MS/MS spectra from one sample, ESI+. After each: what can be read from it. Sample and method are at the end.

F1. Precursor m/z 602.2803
70.0655:999[C4H8N+] 72.0811:344[C4H10N+] 84.0446:132[C4H6NO+] 84.0811:115[C5H10N+] 86.0966:488[C5H12N+] 87.0554:65[C3H7N2O+] 101.0712:71[C4H9N2O+] 102.0551:126[C4H8NO2+] 110.0714:76[C5H8N3+] 116.0707:139[C5H10NO2+] 127.0866:142[C6H11N2O+] 129.1025:69[C6H13N2O+] 132.1021:100[C6H14NO2+] 155.0816:147[C7H11N2O2+] 183.1126:66[C9H15N2O2+] 187.1078:131[C8H15N2O3+] 201.1234:232[C9H17N2O3+] 226.0824:62 229.1202:178 229.1548:960[C11H21N2O3+] 230.1581:117 286.1760:94
Annotation: The ion is C24H40N7O11+. Class: Polypeptides. Confidence 0.98. Elutes at 106 s.

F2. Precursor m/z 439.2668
86.0966:71[C5H12N+] 110.0714:999[C5H8N3+] 111.0748:50 122.0714:40[C6H8N3+] 138.0664:42[C6H8N3O+] 143.1181:100[C7H15N2O+] 150.0664:46[C7H8N3O+] 167.0930:143[C7H11N4O+] 171.1130:53[C8H15N2O2+] 178.0615:27 195.0879:691[C8H11N4O2+] 196.0915:61 262.1661:31 290.1610:185[C14H20N5O2+] 291.1643:31 308.1713:169[C14H22N5O3+] 309.1745:34 421.2562:41[C20H33N6O4+ loss of H2O] 439.2668:212[C20H35N6O5+ (precursor)]
Annotation: Likely formula C20H34N6O5 ([M+H]+, ion C20H35N6O5+). Confidence 0.99. Elutes at 112 s.

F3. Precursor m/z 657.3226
70.0655:999[C4H8N+] 72.0812:71[C4H10N+] 84.0446:92[C4H6NO+] 84.0810:56[C5H10N+] 86.0966:141[C5H12N+] 101.0711:173[C4H9N2O+] 115.0868:225[C5H11N2O+] 116.0709:54[C5H10NO2+] 120.0810:68 127.0867:73[C6H11N2O+] 132.1019:90[C6H14NO2+] 155.0815:59[C7H11N2O2+] 198.1236:72[C9H16N3O2+] 207.0769:71[C10H11N2O3+] 210.0876:129[C9H12N3O3+] 224.1035:273[C10H14N3O3+] 226.1191:338[C10H16N3O3+] 252.0976:165 269.1246:198 355.1632:71 380.1562:78 486.2559:92
Annotation: Likely formula C27H44N8O11 ([M+H]+, ion C27H45N8O11+). Class: Polypeptides. Confidence 0.94. Elutes at 106 s.

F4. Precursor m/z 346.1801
56.0501:96[C3H6N+] 70.0655:625[C4H8N+] 72.0811:799[C4H10N+] 84.0810:118[C5H10N+] 86.0966:999[C5H12N+] 104.0530:295[C4H10NS+] 116.0708:92[C5H10NO2+] 132.1020:170[C6H14NO2+] 141.1023:106[C7H13N2O+] 143.1181:94[C7H15N2O+] 157.1338:117[C8H17N2O+] 169.0973:88[C8H13N2O2+] 186.1239:400[C8H16N3O2+] 189.1236:106[C8H17N2O3+] 199.1806:146[C11H23N2O+] 200.1396:117[C9H18N3O2+] 201.1055:84[C9H17N2OS+] 201.1237:158[C9H17N2O3+] 214.1189:151[C9H16N3O3+] 215.1395:826[C10H19N2O3+] 216.1427:99 346.1796:160[C15H28N3O4S+ (precursor)]
Annotation: Likely formula C15H27N3O4S ([M+H]+, ion C15H28N3O4S+). Confidence 0.97. Elutes at 105 s.
Ranked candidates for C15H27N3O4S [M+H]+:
  Met-Pro-Val, CSCCC(N)C(=O)N1CCCC1C(=O)NC(C(=O)O)C(C)C 32%
  something else 68%

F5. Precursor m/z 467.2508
69.0703:34 70.0655:90[C4H8N+] 72.0811:53[C4H10N+] 84.0810:77[C5H10N+] 86.0966:999[C5H12N+] 110.0714:69[C5H8N3+] 116.0707:30 120.0809:86 129.1022:26 132.1022:27 136.0758:49[C8H10NO+] 166.0864:25 172.0719:70[C6H10N3O3+] 191.1182:31 209.1400:34 237.1357:34 245.1862:294[C12H25N2O3+] 285.1553:43[C12H21N4O4+] 318.2200:32 362.2077:76[C19H28N3O4+] 425.2401:31 467.2503:480[C22H35N4O7+ (precursor)]
Annotation: The ion is C22H35N4O7+. Another ion of the same compound would help confirm this. Confidence 0.93. Elutes at 108 s.

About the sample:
Organism: Mus musculus
Instrument: Q Exactive
Study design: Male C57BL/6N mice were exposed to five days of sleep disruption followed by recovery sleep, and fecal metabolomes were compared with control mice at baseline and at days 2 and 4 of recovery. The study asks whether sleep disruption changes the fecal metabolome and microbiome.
Method: C18 UHPLC, Q Exactive, positive mode
Strain: C57BL/6N
Material: feces
Data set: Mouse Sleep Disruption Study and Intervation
Keywords: Sleep Disruption
